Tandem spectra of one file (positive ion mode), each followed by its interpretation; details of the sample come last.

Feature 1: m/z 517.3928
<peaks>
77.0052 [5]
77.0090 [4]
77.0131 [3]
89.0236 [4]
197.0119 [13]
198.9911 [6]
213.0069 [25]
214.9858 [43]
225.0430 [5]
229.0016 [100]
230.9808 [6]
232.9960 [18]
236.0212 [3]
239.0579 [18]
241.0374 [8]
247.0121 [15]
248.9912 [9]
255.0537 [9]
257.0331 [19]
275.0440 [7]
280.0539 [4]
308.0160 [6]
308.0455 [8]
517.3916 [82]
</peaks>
Not annotated. Eluted at 8.1 min.

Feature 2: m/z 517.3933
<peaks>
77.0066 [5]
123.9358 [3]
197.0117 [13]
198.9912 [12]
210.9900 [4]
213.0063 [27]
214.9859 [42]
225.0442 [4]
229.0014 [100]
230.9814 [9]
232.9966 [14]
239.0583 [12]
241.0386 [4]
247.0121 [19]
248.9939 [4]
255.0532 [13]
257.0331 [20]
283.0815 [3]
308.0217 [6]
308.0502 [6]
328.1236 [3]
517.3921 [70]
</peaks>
Not annotated. Eluted at 8.2 min.

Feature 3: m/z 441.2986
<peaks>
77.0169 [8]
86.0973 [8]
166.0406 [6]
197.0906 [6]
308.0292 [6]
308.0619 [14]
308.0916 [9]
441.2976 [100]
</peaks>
No annotation. Eluted at 8.3 min.

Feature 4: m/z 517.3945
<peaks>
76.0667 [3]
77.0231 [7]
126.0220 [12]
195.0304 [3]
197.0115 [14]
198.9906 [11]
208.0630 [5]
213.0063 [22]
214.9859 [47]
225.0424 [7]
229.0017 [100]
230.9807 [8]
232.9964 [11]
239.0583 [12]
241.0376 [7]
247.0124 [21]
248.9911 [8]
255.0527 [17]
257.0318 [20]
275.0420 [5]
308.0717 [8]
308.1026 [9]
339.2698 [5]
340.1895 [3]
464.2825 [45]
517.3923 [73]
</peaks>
Not annotated. Eluted at 8.6 min.

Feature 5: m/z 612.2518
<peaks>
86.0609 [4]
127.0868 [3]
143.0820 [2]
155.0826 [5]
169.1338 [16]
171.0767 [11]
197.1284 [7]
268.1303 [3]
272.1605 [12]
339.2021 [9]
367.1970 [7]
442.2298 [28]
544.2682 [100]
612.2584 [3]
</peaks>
Unassigned. Eluted at 8.8 min.

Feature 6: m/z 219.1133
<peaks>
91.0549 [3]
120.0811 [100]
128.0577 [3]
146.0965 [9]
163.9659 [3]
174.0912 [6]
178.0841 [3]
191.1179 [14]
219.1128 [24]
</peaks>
Composition C12H15N2O2+; not identified further. Estimated probability 1.00. Eluted at 9.2 min.
Possible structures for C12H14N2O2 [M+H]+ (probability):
- Cyclo(L-Phe-Ala), CC1NC(=O)C(Cc2ccccc2)NC1=O (0.46)
- not listed (0.54)
Fragment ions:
- 120.0811: C8H10N+ (C4H5NO2 lost)
- 146.0965: C10H12N+ (C2H3NO2 lost)
- 174.0912: C11H12NO+ (CH3NO lost)
- 191.1179: C11H15N2O+ (CO lost)
- 219.1128: precursor

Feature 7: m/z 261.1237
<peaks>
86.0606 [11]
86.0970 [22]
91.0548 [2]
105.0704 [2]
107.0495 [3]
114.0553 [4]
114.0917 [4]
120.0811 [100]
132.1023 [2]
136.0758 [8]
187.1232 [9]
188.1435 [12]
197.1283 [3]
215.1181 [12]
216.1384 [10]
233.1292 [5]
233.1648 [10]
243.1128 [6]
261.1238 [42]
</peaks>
Composition C14H17N2O3+; not identified further. Estimated probability 1.00. Eluted at 9.4 min.
Fragment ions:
- 86.0606: C4H8NO+
- 86.0970: C5H12N+
- 114.0553: C5H8NO2+
- 120.0811: C8H10N+
- 136.0758: C8H10NO+
- 187.1232: C12H15N2+ (C2H2O3 lost)
- 215.1181: C13H15N2O+ (CH2O2 lost)
- 233.1292: C13H17N2O2+ (CO lost)
- 243.1128: C14H15N2O2+ (H2O lost)
- 261.1238: precursor

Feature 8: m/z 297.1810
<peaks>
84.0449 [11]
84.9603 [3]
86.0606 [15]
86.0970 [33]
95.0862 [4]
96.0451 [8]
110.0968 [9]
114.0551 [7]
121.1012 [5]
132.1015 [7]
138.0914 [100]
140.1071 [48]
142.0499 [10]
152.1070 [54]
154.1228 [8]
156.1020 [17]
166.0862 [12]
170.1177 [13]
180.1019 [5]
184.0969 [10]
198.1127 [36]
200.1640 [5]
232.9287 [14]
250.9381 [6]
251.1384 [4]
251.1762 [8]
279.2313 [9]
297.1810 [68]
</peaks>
Composition C15H25N2O4+; not identified further. Estimated probability 0.99. Eluted at 9.6 min.
Fragment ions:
- 84.0449: C4H6NO+
- 86.0606: C4H8NO+
- 86.0970: C5H12N+
- 96.0451: C5H6NO+
- 110.0968: C7H12N+
- 114.0551: C5H8NO2+
- 121.1012: C9H13+
- 132.1015: C6H14NO2+
- 138.0914: C8H12NO+
- 140.1071: C8H14NO+
- 142.0499: C6H8NO3+
- 152.1070: C9H14NO+
- 154.1228: C9H16NO+
- 156.1020: C8H14NO2+
- 166.0862: C9H12NO2+
- 170.1177: C9H16NO2+
- 180.1019: C10H14NO2+
- 184.0969: C9H14NO3+
- 198.1127: C10H16NO3+ (C5H9NO lost)
- 200.1640: C11H22NO2+ (C4H3NO2 lost)
- 251.1762: C14H23N2O2+ (CH2O2 lost)
- 297.1810: precursor

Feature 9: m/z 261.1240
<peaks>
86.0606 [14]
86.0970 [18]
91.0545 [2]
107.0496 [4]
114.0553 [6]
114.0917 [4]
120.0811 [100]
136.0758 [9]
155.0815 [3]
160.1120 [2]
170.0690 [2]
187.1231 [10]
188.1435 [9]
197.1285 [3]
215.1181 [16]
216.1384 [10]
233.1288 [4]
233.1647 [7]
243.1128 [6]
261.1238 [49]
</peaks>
C14H17N2O3+; most likely C14H16N2O3 as [M+H]+. No structure assigned. Likely class: Carboxylic acids and derivatives. Estimated probability 0.96. Eluted at 10.9 min.
Possible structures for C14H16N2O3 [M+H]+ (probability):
- cyclo(Phe-4-Hyp), O=C1C(Cc2ccccc2)N=C(O)C2CC(O)CN12 (0.26)
- cyclo(-L-Phe-D-6-Hyp), O=C1C(Cc2ccccc2)N=C(O)C2(O)CCCN12 (0.10)
- 3S-hydroxylcyclo(S-Pro-S-Phe), O=C1NC(Cc2ccccc2)C(=O)N2C(O)CCC12 (0.04)
- not listed (0.60)
Fragment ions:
- 86.0606: C4H8NO+
- 86.0970: C5H12N+
- 107.0496: C7H7O+
- 114.0553: C5H8NO2+
- 114.0917: C6H12NO+
- 120.0811: C8H10N+
- 136.0758: C8H10NO+
- 187.1231: C12H15N2+ (C2H2O3 lost)
- 215.1181: C13H15N2O+ (CH2O2 lost)
- 233.1288: C13H17N2O2+ (CO lost)
- 243.1128: C14H15N2O2+ (H2O lost)
- 261.1238: precursor

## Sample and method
Instrument: Q Exactive
Preparation in this study: Culture extracts, PPL solid-phase extraction, with or without acidification to pH 2; Q Exactive DDA-MS/MS, native ESI with or without post-column iron addition.
Run type: medium control
Extract: PPL SPE, acidified to pH 2
Medium: iron-free medium
Title: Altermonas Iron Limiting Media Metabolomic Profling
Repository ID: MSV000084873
